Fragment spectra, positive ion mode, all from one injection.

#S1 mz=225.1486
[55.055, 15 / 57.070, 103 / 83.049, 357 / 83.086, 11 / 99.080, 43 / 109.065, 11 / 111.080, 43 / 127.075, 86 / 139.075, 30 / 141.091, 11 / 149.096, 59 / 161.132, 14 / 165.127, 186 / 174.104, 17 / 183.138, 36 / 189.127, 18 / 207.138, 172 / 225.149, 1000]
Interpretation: Ion formula C13H21O3+; adduct and structure open. Confidence 1.00. tR 8.0 min.
Peaks: 225.149: C13H21O3+ precursor; 207.138: C13H19O2+ (loss of H2O); 189.127: C13H17O+ (loss of 2 H2O); 183.138: C11H19O2+ (loss of C2H2O); 165.127: C11H17O+ (loss of C2H4O2); 149.096: C10H13O+ (loss of C3H8O2); 139.075: C8H11O2+ (loss of C5H10O); 127.075: C7H11O2+ (loss of C6H10O); 111.080: C7H11O+ (loss of C6H10O2); 99.080: C6H11O+ (loss of C7H10O2); 83.049: C5H7O+ (loss of C8H14O2); 57.070: C4H9+ (loss of C9H12O3); 55.055: C4H7+ (loss of C9H14O3)

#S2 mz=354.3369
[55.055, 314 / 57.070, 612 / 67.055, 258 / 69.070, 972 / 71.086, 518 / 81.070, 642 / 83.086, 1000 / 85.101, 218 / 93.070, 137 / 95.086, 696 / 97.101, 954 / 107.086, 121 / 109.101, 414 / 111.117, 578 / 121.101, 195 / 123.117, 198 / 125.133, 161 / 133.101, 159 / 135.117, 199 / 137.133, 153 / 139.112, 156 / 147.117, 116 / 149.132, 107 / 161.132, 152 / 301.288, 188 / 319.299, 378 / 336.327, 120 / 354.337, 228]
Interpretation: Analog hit: FA 22:1 amide | [M+H]+ | delta +15.9949 | +O. 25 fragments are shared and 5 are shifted. So [M+H]+ of C22H43NO2. Suggests an extra oxygen (hydroxylated or oxidized form). The formula is firmer than the structure. tR 8.0 min.
Peaks: 354.337: C22H44NO2+ precursor; 319.299: C22H39O+ (loss of H2O + NH3); 149.132: C11H17+; 139.112: C9H15O+; 137.133: C10H17+; 135.117: C10H15+; 125.133: C9H17+; 123.117: C9H15+; 121.101: C9H13+; 111.117: C8H15+; 109.101: C8H13+; 107.086: C8H11+; 97.101: C7H13+; 95.086: C7H11+; 93.070: C7H9+; 85.101: C6H13+; 83.086: C6H11+; 81.070: C6H9+; 71.086: C5H11+; 69.070: C5H9+; 67.055: C5H7+; 57.070: C4H9+; 55.055: C4H7+

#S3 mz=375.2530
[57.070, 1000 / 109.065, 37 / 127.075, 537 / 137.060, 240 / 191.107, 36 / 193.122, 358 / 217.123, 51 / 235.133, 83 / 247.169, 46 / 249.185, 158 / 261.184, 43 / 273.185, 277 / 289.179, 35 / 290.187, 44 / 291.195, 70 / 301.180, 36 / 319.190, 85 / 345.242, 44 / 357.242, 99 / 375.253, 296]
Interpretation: Ion formula C23H35O4+; adduct and structure open. Confidence 0.96. tR 8.0 min.
Peaks: 375.253: C23H35O4+ precursor; 357.242: C23H33O3+ (loss of H2O); 345.242: C22H33O3+ (loss of CH2O); 319.190: C19H27O4+ (loss of C4H8); 291.195: C18H27O3+ (loss of C5H8O); 273.185: C18H25O2+ (loss of C5H10O2); 261.184: C17H25O2+ (loss of C6H10O2); 249.185: C16H25O2+ (loss of C7H10O2); 247.169: C16H23O2+ (loss of C7H12O2); 235.133: C14H19O3+ (loss of C9H16O); 217.123: C14H17O2+ (loss of C9H18O2); 193.122: C12H17O2+ (loss of C11H18O2); 137.060: C8H9O2+; 127.075: C7H11O2+; 57.070: C4H9+

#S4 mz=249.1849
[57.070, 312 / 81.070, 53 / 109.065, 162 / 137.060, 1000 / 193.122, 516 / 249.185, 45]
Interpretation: Ion formula C16H25O2+; adduct and structure open. Confidence 1.00. tR 8.0 min.
Peaks: 249.185: C16H25O2+ precursor; 193.122: C12H17O2+ (loss of C4H8); 137.060: C8H9O2+ (loss of C8H16); 109.065: C7H9O+ (loss of C9H16O); 81.070: C6H9+ (loss of C10H16O2); 57.070: C4H9+ (loss of C12H16O2)

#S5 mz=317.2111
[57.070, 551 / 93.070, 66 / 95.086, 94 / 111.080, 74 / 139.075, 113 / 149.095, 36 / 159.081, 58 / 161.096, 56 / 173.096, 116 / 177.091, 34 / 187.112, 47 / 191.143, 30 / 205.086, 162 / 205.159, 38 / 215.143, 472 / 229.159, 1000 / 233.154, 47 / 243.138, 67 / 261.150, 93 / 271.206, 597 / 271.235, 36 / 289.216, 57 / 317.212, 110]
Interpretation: Ion formula C20H29O3+; adduct and structure open. Confidence 1.00. tR 8.1 min.
Peaks: 317.212: C20H29O3+ precursor; 289.216: C19H29O2+ (loss of CO); 271.206: C19H27O+ (loss of CH2O2); 261.150: C16H21O3+ (loss of C4H8); 243.138: C16H19O2+ (loss of C4H10O); 233.154: C15H21O2+ (loss of C5H8O); 229.159: C16H21O+ (loss of C4H8O2); 215.143: C15H19O+ (loss of C5H10O2); 205.086: C12H13O3+ (loss of C8H16); 187.112: C13H15O+ (loss of C7H14O2); 173.096: C12H13O+ (loss of C8H16O2); 161.096: C11H13O+ (loss of C9H16O2); 159.081: C11H11O+ (loss of C9H18O2); 139.075: C8H11O2+ (loss of C12H18O); 111.080: C7H11O+; 95.086: C7H11+; 93.070: C7H9+; 57.070: C4H9+

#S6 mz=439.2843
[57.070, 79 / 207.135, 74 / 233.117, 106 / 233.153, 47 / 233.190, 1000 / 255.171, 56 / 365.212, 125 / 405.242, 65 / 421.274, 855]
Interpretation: Ion formula probably C28H39O4+. Confidence 0.77. tR 8.1 min.
Peaks: 421.274: C28H37O3+ (loss of H2O); 405.242: C27H33O3+ (loss of CH6O); 365.212: C24H29O3+ (loss of C4H10O); 233.190: C16H25O+; 233.153: C15H21O2+; 233.117: C14H17O3+; 57.070: C4H9+

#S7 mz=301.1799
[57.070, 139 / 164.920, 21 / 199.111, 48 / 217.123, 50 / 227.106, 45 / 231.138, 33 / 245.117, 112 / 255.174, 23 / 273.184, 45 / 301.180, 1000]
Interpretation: Ion formula C19H25O3+; adduct and structure open. Confidence 1.00. tR 8.2 min.
Peaks: 301.180: C19H25O3+ precursor; 273.184: C18H25O2+ (loss of CO); 255.174: C18H23O+ (loss of CH2O2); 245.117: C15H17O3+ (loss of C4H8); 231.138: C15H19O2+ (loss of C4H6O); 227.106: C15H15O2+ (loss of C4H10O); 217.123: C14H17O2+ (loss of C5H8O); 199.111: C14H15O+ (loss of C5H10O2); 57.070: C4H9+

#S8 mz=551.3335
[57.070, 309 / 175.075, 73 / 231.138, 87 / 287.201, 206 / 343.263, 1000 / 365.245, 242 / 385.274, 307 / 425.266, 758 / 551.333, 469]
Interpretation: Ion C32H48NaO6+, likely [M+Na]+ of C32H48O6; structure open. Confidence 0.96. tR 8.2 min.
Peaks: 551.333: C32H48NaO6+ precursor; 425.266: C25H38NaO4+ (loss of C7H10O2); 385.274: C25H37O3+ (loss of C7H11NaO3); 365.245: C23H34NaO2+ (loss of C9H14O4); 343.263: C23H35O2+; 287.201: C19H27O2+; 231.138: C15H19O2+; 175.075: C11H11O2+; 57.070: C4H9+

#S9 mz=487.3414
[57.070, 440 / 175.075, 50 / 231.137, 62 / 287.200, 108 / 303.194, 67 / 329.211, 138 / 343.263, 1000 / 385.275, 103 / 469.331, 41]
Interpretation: Formula only (level 4): ion C30H47O5+; adduct uncertain. tR 8.2 min.
Peaks: 469.331: C30H45O4+ (loss of H2O); 385.275: C25H37O3+ (loss of C5H10O2); 343.263: C23H35O2+ (loss of C7H12O3); 329.211: C21H29O3+ (loss of C9H18O2); 303.194: C19H27O3+ (loss of C11H20O2); 287.200: C19H27O2+; 231.137: C15H19O2+; 175.075: C11H11O2+; 57.070: C4H9+

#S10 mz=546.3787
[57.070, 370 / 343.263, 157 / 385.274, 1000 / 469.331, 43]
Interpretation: Ion formula C32H52NO6+; adduct and structure open. Class: Prenol lipids. Confidence 0.94. tR 8.3 min.
Peaks: 469.331: C30H45O4+ (loss of C2H7NO2); 385.274: C25H37O3+ (loss of C7H15NO3); 343.263: C23H35O2+; 57.070: C4H9+

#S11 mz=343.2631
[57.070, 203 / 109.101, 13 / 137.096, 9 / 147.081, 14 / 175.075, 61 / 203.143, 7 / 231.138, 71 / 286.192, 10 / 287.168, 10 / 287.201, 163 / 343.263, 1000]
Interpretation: Ion formula C23H35O2+; adduct and structure open. Confidence 0.99. tR 8.3 min.
Peaks: 343.263: C23H35O2+ precursor; 287.201: C19H27O2+ (loss of C4H8); 231.138: C15H19O2+ (loss of C8H16); 175.075: C11H11O2+ (loss of C12H24); 147.081: C10H11O+ (loss of C13H24O); 137.096: C9H13O+; 109.101: C8H13+; 57.070: C4H9+

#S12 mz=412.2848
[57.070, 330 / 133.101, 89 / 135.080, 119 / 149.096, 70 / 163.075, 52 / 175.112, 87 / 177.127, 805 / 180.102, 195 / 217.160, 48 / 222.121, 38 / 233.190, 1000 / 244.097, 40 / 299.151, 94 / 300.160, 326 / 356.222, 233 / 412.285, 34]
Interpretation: Ion formula C26H38NO3+; adduct and structure open. Confidence 0.99. tR 8.3 min.
Peaks: 412.285: C26H38NO3+ precursor; 356.222: C22H30NO3+ (loss of C4H8); 300.160: C18H22NO3+ (loss of C8H16); 233.190: C16H25O+ (loss of C10H13NO2); 217.160: C15H21O+ (loss of C11H17NO2); 180.102: C10H14NO2+; 177.127: C12H17O+; 175.112: C12H15O+; 163.075: C10H11O2+; 149.096: C10H13O+; 135.080: C9H11O+; 133.101: C10H13+; 57.070: C4H9+

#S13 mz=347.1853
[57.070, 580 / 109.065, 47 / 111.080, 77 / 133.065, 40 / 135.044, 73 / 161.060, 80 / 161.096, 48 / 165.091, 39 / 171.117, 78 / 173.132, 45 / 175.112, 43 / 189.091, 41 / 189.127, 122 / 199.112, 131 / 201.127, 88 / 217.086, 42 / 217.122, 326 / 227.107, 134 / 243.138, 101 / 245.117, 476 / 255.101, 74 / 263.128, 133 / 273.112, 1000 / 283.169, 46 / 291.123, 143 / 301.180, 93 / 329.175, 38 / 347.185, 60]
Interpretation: Ion formula C20H27O5+; adduct and structure open. Confidence 1.00. tR 8.3 min.
Peaks: 347.185: C20H27O5+ precursor; 301.180: C19H25O3+ (loss of CH2O2); 291.123: C16H19O5+ (loss of C4H8); 283.169: C19H23O2+ (loss of CH2O2 + H2O); 273.112: C16H17O4+ (loss of C4H10O); 263.128: C15H19O4+ (loss of C5H8O); 245.117: C15H17O3+ (loss of C5H10O2); 243.138: C16H19O2+ (loss of C4H8O3); 227.107: C15H15O2+ (loss of C5H12O3); 217.122: C14H17O2+ (loss of C6H10O3); 217.086: C13H13O3+ (loss of C7H14O2); 201.127: C14H17O+ (loss of C6H10O4); 199.112: C14H15O+ (loss of C6H12O4); 189.127: C13H17O+ (loss of C7H10O4); 189.091: C12H13O2+ (loss of C8H14O3); 175.112: C12H15O+ (loss of C8H12O4); 173.132: C13H17+ (loss of C7H10O5); 171.117: C13H15+ (loss of C7H12O5); 161.096: C11H13O+ (loss of C9H14O4); 161.060: C10H9O2+ (loss of C10H18O3); 135.044: C8H7O2+; 111.080: C7H11O+; 109.065: C7H9O+; 57.070: C4H9+

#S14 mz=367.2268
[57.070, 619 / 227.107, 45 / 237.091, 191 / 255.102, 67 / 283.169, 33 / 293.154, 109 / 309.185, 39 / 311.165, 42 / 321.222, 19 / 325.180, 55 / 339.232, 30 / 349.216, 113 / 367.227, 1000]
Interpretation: Ion formula C24H31O3+; adduct and structure open. Confidence 0.99. tR 8.3 min.
Peaks: 367.227: C24H31O3+ precursor; 349.216: C24H29O2+ (loss of H2O); 339.232: C23H31O2+ (loss of CO); 325.180: C21H25O3+ (loss of C3H6); 311.165: C20H23O3+ (loss of C4H8); 309.185: C21H25O2+ (loss of C3H6O); 293.154: C20H21O2+ (loss of C4H10O); 283.169: C19H23O2+ (loss of C5H8O); 255.102: C16H15O3+ (loss of C8H16); 237.091: C16H13O2+ (loss of C8H18O); 227.107: C15H15O2+ (loss of C9H16O); 57.070: C4H9+

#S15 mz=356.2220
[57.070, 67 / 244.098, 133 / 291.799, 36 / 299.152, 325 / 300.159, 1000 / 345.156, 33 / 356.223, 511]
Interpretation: Ion formula C22H30NO3+; adduct and structure open. Class: Benzene and substituted derivatives. Confidence 0.96. tR 8.3 min.
Peaks: 356.223: C22H30NO3+ precursor; 300.159: C18H22NO3+ (loss of C4H8); 299.152: C18H21NO3+•; 244.098: C14H14NO3+ (loss of C8H16); 57.070: C4H9+

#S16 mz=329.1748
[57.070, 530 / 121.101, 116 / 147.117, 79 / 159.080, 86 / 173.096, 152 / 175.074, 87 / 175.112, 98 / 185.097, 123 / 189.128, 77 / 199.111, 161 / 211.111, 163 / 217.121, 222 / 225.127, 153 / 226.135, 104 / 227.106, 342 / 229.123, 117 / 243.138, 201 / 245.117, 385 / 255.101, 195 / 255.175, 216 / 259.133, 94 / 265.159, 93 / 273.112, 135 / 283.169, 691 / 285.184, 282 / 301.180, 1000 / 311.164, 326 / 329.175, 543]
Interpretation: Ion formula C20H25O4+; adduct and structure open. Confidence 1.00. tR 8.3 min.
Peaks: 329.175: C20H25O4+ precursor; 311.164: C20H23O3+ (loss of H2O); 301.180: C19H25O3+ (loss of CO); 285.184: C19H25O2+ (loss of CO2); 283.169: C19H23O2+ (loss of CH2O2); 273.112: C16H17O4+ (loss of C4H8); 265.159: C19H21O+ (loss of CH2O2 + H2O); 259.133: C16H19O3+ (loss of C4H6O); 255.175: C18H23O+ (loss of C2H2O3); 255.101: C16H15O3+ (loss of C4H10O); 245.117: C15H17O3+ (loss of C5H8O); 243.138: C16H19O2+ (loss of C4H6O2); 229.123: C15H17O2+ (loss of C5H8O2); 227.106: C15H15O2+ (loss of C5H10O2); 226.135: C16H18O+•; 225.127: C16H17O+ (loss of C4H8O3); 211.111: C15H15O+ (loss of C5H10O3); 199.111: C14H15O+ (loss of C6H10O3); 189.128: C13H17O+ (loss of C7H8O3); 185.097: C13H13O+ (loss of C7H12O3); 175.112: C12H15O+ (loss of C8H10O3); 173.096: C12H13O+ (loss of C8H12O3); 159.080: C11H11O+ (loss of C9H14O3); 147.117: C11H15+ (loss of C9H10O4); 121.101: C9H13+; 57.070: C4H9+

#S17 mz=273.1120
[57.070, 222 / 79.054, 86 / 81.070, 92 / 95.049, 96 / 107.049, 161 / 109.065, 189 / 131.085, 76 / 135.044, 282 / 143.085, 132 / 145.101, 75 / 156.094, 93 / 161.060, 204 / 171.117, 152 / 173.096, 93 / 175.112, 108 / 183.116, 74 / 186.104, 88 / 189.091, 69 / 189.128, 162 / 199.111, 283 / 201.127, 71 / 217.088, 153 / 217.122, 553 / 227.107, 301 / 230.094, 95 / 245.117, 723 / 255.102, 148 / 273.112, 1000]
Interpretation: Ion formula C16H17O4+; adduct and structure open. Confidence 1.00. tR 8.4 min.
Peaks: 273.112: C16H17O4+ precursor; 255.102: C16H15O3+ (loss of H2O); 245.117: C15H17O3+ (loss of CO); 230.094: C14H14O3+•; 227.107: C15H15O2+ (loss of CH2O2); 217.122: C14H17O2+ (loss of C2O2); 201.127: C14H17O+ (loss of C2O3); 199.111: C14H15O+ (loss of C2H2O3); 189.128: C13H17O+ (loss of C3O3); 189.091: C12H13O2+ (loss of C4H4O2); 186.104: C13H14O+•; 183.116: C14H15+ (loss of C2H2O4); 175.112: C12H15O+ (loss of C4H2O3); 173.096: C12H13O+ (loss of C4H4O3); 171.117: C13H15+ (loss of C3H2O4); 161.060: C10H9O2+ (loss of C6H8O2); 156.094: C12H12+•; 145.101: C11H13+ (loss of C5H4O4); 143.085: C11H11+ (loss of C5H6O4); 135.044: C8H7O2+ (loss of C8H10O2); 131.085: C10H11+ (loss of C6H6O4); 109.065: C7H9O+ (loss of C9H8O3); 107.049: C7H7O+ (loss of C9H10O3); 95.049: C6H7O+ (loss of C10H10O3); 81.070: C6H9+ (loss of C10H8O4); 79.054: C6H7+ (loss of C10H10O4); 57.070: C4H9+

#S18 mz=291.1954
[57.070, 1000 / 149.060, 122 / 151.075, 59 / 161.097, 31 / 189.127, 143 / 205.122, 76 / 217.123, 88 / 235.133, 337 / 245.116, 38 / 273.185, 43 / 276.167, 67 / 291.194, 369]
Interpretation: Ion formula C18H27O3+; adduct and structure open. Confidence 0.99. tR 8.4 min.
Peaks: 291.194: C18H27O3+ precursor; 273.185: C18H25O2+ (loss of H2O); 235.133: C14H19O3+ (loss of C4H8); 217.123: C14H17O2+ (loss of C4H10O); 205.122: C13H17O2+ (loss of C5H10O); 189.127: C13H17O+ (loss of C5H10O2); 151.075: C9H11O2+ (loss of C9H16O); 149.060: C9H9O2+ (loss of C9H18O); 57.070: C4H9+

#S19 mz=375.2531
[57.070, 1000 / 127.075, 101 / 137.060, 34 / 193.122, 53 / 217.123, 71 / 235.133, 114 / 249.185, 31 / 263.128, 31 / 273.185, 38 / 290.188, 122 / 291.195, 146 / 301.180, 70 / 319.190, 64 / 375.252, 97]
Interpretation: Ion formula C23H35O4+; adduct and structure open. Confidence 0.99. tR 8.4 min.
Peaks: 375.252: C23H35O4+ precursor; 319.190: C19H27O4+ (loss of C4H8); 301.180: C19H25O3+ (loss of C4H10O); 291.195: C18H27O3+ (loss of C5H8O); 290.188: C18H26O3+•; 235.133: C14H19O3+ (loss of C9H16O); 217.123: C14H17O2+ (loss of C9H18O2); 193.122: C12H17O2+ (loss of C11H18O2); 127.075: C7H11O2+; 57.070: C4H9+

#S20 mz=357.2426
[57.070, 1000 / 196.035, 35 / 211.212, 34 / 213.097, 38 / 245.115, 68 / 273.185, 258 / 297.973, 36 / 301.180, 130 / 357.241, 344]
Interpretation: Ion formula C23H33O3+; adduct and structure open. Confidence 0.99. tR 8.4 min.
Peaks: 357.241: C23H33O3+ precursor; 301.180: C19H25O3+ (loss of C4H8); 273.185: C18H25O2+ (loss of C5H8O); 57.070: C4H9+

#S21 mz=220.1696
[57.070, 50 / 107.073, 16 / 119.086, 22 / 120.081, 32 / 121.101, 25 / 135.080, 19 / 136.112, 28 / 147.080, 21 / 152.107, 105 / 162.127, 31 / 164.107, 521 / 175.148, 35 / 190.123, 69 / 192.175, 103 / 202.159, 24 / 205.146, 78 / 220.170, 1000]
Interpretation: Ion C14H22NO+, likely [M+H]+ of C14H21NO; structure open. Confidence 0.96. tR 8.4 min.
Peaks: 220.170: C14H22NO+ precursor; 205.146: C13H19NO+•; 202.159: C14H20N+ (loss of H2O); 192.175: C13H22N+ (loss of CO); 190.123: C12H16NO+ (loss of C2H6); 175.148: C13H19+ (loss of CH3NO); 164.107: C10H14NO+ (loss of C4H8); 162.127: C11H16N+ (loss of C3H6O); 152.107: C9H14NO+ (loss of C5H8); 147.080: C10H11O+ (loss of C4H11N); 136.112: C9H14N+ (loss of C5H8O); 121.101: C9H13+ (loss of C5H9NO); 120.081: C8H10N+ (loss of C6H12O); 119.086: C9H11+ (loss of C5H11NO); 57.070: C4H9+ (loss of C10H13NO)

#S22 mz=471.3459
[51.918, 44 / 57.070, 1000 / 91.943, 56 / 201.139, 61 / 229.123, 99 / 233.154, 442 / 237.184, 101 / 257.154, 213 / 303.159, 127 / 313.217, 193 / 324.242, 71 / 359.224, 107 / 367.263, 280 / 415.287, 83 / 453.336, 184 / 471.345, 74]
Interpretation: Ion formula C30H47O4+; adduct and structure open. Confidence 0.99. tR 8.5 min.
Peaks: 471.345: C30H47O4+ precursor; 453.336: C30H45O3+ (loss of H2O); 367.263: C25H35O2+ (loss of C5H12O2); 313.217: C21H29O2+ (loss of C9H18O2); 303.159: C18H23O4+ (loss of C12H24); 257.154: C17H21O2+; 237.184: C15H25O2+; 233.154: C15H21O2+; 229.123: C15H17O2+; 57.070: C4H9+

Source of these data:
Source given for the study: environmental samples
Acquired on: Q Exactive
Method: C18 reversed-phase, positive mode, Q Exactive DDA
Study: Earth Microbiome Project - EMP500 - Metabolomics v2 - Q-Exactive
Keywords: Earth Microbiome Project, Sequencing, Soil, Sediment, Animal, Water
